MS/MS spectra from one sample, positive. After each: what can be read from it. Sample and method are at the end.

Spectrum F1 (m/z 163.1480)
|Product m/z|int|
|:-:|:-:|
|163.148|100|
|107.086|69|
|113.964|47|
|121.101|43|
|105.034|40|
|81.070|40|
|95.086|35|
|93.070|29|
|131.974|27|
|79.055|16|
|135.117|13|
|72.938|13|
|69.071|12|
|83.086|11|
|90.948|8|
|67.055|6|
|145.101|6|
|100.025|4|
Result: Composition C12H19+; not identified further. (p = 0.99). Elutes at 396 s.
Assigned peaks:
  m/z 163.148 precursor
  m/z 135.117 C10H15+ (loss of C2H4)
  m/z 121.101 C9H13+ (loss of C3H6)
  m/z 107.086 C8H11+ (loss of C4H8)
  m/z 95.086 C7H11+ (loss of C5H8)
  m/z 93.070 C7H9+ (loss of C5H10)
  m/z 83.086 C6H11+ (loss of C6H8)
  m/z 81.070 C6H9+ (loss of C6H10)
  m/z 79.055 C6H7+ (loss of C6H12)
  m/z 69.071 C5H9+ (loss of C7H10)
  m/z 67.055 C5H7+ (loss of C7H12)

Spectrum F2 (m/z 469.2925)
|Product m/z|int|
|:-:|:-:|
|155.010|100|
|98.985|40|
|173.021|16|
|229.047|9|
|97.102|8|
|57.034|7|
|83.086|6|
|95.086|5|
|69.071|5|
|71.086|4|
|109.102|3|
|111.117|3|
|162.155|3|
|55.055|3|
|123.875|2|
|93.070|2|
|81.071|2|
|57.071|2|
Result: [M+H]+ of LPG O-16:1, C22H45O8P. (p = 0.93). Elutes at 397 s.
Assigned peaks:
  m/z 229.047 C6H14O7P+
  m/z 173.021 C3H10O6P+
  m/z 155.010 C3H8O5P+
  m/z 98.985 H4O4P+
  m/z 97.102 C7H13+
  m/z 95.086 C7H11+
  m/z 83.086 C6H11+
  m/z 71.086 C5H11+
  m/z 69.071 C5H9+
  m/z 57.034 C3H5O+

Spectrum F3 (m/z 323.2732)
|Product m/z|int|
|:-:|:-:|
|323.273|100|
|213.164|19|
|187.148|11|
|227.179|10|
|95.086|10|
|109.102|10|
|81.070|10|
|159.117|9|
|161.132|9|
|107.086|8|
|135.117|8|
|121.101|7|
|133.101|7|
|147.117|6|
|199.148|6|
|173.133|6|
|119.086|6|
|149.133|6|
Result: Composition C24H35+; not identified further. (p = 0.94). Elutes at 397 s.
Assigned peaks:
  m/z 323.273 precursor
  m/z 227.179 C17H23+ (loss of C7H12)
  m/z 213.164 C16H21+
  m/z 199.148 C15H19+
  m/z 187.148 C14H19+
  m/z 173.133 C13H17+
  m/z 161.132 C12H17+
  m/z 159.117 C12H15+
  m/z 149.133 C11H17+
  m/z 147.117 C11H15+
  m/z 135.117 C10H15+
  m/z 133.101 C10H13+
  m/z 121.101 C9H13+
  m/z 119.086 C9H11+
  m/z 109.102 C8H13+
  m/z 107.086 C8H11+
  m/z 95.086 C7H11+
  m/z 81.070 C6H9+

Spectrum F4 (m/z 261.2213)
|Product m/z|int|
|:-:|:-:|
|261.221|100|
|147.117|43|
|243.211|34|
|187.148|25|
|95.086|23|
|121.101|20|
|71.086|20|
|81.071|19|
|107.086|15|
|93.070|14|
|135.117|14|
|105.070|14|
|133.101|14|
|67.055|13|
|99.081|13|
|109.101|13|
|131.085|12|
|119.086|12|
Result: Composition C18H29O+; not identified further. Likely class: Fatty Acyls. (p = 1.00). Elutes at 402 s.
Assigned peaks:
  m/z 261.221 precursor
  m/z 243.211 C18H27+ (loss of H2O)
  m/z 187.148 C14H19+ (loss of C4H10O)
  m/z 147.117 C11H15+
  m/z 135.117 C10H15+
  m/z 133.101 C10H13+
  m/z 131.085 C10H11+
  m/z 121.101 C9H13+
  m/z 119.086 C9H11+
  m/z 109.101 C8H13+
  m/z 107.086 C8H11+
  m/z 105.070 C8H9+
  m/z 99.081 C6H11O+
  m/z 95.086 C7H11+
  m/z 93.070 C7H9+
  m/z 81.071 C6H9+
  m/z 71.086 C5H11+
  m/z 67.055 C5H7+

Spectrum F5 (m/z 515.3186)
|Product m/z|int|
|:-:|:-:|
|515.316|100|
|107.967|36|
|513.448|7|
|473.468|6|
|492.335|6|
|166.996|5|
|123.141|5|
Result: Not annotated. Elutes at 402 s.

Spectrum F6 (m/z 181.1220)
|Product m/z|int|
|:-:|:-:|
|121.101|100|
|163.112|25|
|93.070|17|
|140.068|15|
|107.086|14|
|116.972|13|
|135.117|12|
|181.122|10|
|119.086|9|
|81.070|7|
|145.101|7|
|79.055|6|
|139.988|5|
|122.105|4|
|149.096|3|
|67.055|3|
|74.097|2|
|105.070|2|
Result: C11H17O2+; most likely C11H16O2 as [M+H]+. No structure assigned. (p = 0.90). Elutes at 403 s.
Assigned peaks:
  m/z 181.122 precursor
  m/z 163.112 C11H15O+ (loss of H2O)
  m/z 145.101 C11H13+ (loss of 2 H2O)
  m/z 135.117 C10H15+ (loss of CH2O2)
  m/z 121.101 C9H13+ (loss of C2H4O2)
  m/z 119.086 C9H11+ (loss of C2H6O2)
  m/z 107.086 C8H11+ (loss of C3H6O2)
  m/z 93.070 C7H9+ (loss of C4H8O2)
  m/z 81.070 C6H9+
  m/z 79.055 C6H7+

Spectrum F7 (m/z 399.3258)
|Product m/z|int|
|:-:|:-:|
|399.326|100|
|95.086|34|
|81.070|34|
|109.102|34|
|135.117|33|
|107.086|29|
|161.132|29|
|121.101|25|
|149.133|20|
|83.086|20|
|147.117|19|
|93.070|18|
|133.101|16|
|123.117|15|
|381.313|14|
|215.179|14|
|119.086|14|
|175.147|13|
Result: C27H43O2+; most likely C27H46O4 as [M+H-2H2O]+. No structure assigned. Likely class: Steroids and steroid derivatives. (p = 0.72). Elutes at 404 s.
Possible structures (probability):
  3beta,7beta-Dihydroxy-5beta-cholestan-26-oic acid, CC(CCCC(C)C1CCC2C3C(O)CC4CC(O)CCC4(C)C3CCC12C)C(=O)O as [M+H-2H2O]+, p=0.21
  3-hydroxy-5-cholestenoic acid, CC(CCCC(C)C1CCC2C3CC=C4CC(O)CCC4(C)C3CCC12C)C(=O)O as [M+H-H2O]+, p=0.20
  something else, p=0.59
Assigned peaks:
  m/z 399.326 precursor
  m/z 215.179 C16H23+
  m/z 175.147 C13H19+
  m/z 161.132 C12H17+
  m/z 149.133 C11H17+
  m/z 147.117 C11H15+
  m/z 135.117 C10H15+
  m/z 133.101 C10H13+
  m/z 123.117 C9H15+
  m/z 121.101 C9H13+
  m/z 119.086 C9H11+
  m/z 109.102 C8H13+
  m/z 107.086 C8H11+
  m/z 95.086 C7H11+
  m/z 93.070 C7H9+
  m/z 83.086 C6H11+
  m/z 81.070 C6H9+

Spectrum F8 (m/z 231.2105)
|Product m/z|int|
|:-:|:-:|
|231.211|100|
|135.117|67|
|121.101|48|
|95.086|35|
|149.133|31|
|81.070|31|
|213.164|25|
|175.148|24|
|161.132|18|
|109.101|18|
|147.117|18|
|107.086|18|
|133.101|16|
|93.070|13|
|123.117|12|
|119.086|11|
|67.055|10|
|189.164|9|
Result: Composition C17H27+; not identified further. (p = 1.00). Elutes at 404 s.
Possible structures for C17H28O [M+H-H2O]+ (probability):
  OC1(C2CCC3CCCCC3C2)C2CCCCC21, p=0.11
  8-(cyclohepten-1-yl)spiro[4.5]decan-8-ol, OC1(C2=CCCCCC2)CCC2(CCCC2)CC1, p=0.05
  di(cycloocten-1-yl)methanol, OC(C1=CCCCCCC1)C1=CCCCCCC1, p=0.04
  something else, p=0.80
Assigned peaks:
  m/z 231.211 precursor
  m/z 189.164 C14H21+ (loss of C3H6)
  m/z 175.148 C13H19+ (loss of C4H8)
  m/z 161.132 C12H17+ (loss of C5H10)
  m/z 149.133 C11H17+ (loss of C6H10)
  m/z 147.117 C11H15+ (loss of C6H12)
  m/z 135.117 C10H15+ (loss of C7H12)
  m/z 133.101 C10H13+ (loss of C7H14)
  m/z 123.117 C9H15+
  m/z 121.101 C9H13+
  m/z 119.086 C9H11+
  m/z 109.101 C8H13+
  m/z 107.086 C8H11+
  m/z 95.086 C7H11+
  m/z 93.070 C7H9+
  m/z 81.070 C6H9+
  m/z 67.055 C5H7+

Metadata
Species: Rattus norvegicus
MS platform: Q Exactive
This injection: extract: methanol-water methanol-water (1:1); time: time point 2; material: feces; strain: Sprague Dawley; latitude and longitude as deposited: 42.06 N, 87.67 W; method: C18 reverse phase, positive mode, Q Exactive; treatment: control diet
Title: ONR Primary - Stool and Plasma
Tags: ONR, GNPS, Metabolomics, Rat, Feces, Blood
